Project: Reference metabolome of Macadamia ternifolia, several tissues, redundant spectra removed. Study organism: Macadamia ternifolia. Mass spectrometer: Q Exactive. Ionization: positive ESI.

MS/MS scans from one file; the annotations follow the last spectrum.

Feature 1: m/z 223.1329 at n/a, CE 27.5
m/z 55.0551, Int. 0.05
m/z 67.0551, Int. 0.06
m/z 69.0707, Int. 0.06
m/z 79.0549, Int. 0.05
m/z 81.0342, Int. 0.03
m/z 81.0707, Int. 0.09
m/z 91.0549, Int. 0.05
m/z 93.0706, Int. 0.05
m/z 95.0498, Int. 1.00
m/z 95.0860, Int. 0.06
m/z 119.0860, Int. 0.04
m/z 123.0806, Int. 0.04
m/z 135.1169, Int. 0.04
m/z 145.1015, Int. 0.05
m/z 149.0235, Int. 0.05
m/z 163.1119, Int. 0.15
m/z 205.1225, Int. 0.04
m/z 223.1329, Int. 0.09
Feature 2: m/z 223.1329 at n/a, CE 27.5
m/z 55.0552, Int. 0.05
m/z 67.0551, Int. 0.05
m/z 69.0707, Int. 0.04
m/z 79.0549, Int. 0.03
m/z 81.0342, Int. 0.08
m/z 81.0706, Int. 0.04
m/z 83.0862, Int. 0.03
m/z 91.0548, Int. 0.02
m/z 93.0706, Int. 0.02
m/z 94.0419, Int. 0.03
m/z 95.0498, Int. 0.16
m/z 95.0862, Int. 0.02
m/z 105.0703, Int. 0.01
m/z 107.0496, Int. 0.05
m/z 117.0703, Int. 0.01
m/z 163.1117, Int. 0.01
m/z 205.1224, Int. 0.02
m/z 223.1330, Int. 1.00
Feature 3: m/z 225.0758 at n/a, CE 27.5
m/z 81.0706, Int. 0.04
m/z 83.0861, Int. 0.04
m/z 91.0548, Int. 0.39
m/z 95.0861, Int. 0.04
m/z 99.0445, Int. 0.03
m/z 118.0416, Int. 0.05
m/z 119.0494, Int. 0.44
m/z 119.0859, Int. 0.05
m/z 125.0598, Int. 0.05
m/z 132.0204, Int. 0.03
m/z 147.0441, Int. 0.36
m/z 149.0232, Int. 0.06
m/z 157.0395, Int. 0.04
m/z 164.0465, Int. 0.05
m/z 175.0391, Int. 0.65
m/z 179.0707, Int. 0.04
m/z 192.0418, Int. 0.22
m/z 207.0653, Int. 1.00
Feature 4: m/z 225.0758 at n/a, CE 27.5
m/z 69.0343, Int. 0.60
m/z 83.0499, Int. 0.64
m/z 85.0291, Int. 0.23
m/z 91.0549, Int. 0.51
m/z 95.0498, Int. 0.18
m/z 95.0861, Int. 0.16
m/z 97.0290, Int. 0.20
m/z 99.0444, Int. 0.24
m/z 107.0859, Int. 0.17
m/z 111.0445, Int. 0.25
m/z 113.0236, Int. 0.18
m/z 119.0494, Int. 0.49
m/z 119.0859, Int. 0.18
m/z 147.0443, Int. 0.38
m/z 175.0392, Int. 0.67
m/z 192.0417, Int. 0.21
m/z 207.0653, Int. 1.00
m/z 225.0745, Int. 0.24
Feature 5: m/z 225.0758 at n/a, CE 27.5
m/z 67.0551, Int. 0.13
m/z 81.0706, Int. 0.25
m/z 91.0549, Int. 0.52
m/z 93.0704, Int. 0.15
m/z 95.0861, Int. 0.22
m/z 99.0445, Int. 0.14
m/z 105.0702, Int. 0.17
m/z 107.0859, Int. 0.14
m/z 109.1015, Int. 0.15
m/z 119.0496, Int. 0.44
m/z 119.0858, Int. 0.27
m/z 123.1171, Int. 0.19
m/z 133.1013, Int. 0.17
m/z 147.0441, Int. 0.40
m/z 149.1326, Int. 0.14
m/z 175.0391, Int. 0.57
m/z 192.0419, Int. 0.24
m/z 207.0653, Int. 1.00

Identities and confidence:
1 (223.1329): The ion is C13H19O3+.
2 (223.1329): The ion is C13H19O3+.
3 (225.0758): Level 2: Sinapic acid | C11H12O5 | [M+H]+ | OC(=O)C=Cc1cc(OC)c(O)c(OC)c1 Regioisomers cannot be ruled out by MS2.
4 (225.0758): The ion is C11H13O5+.
5 (225.0758): The ion is C11H13O5+. Class: Cinnamic acids and derivatives.
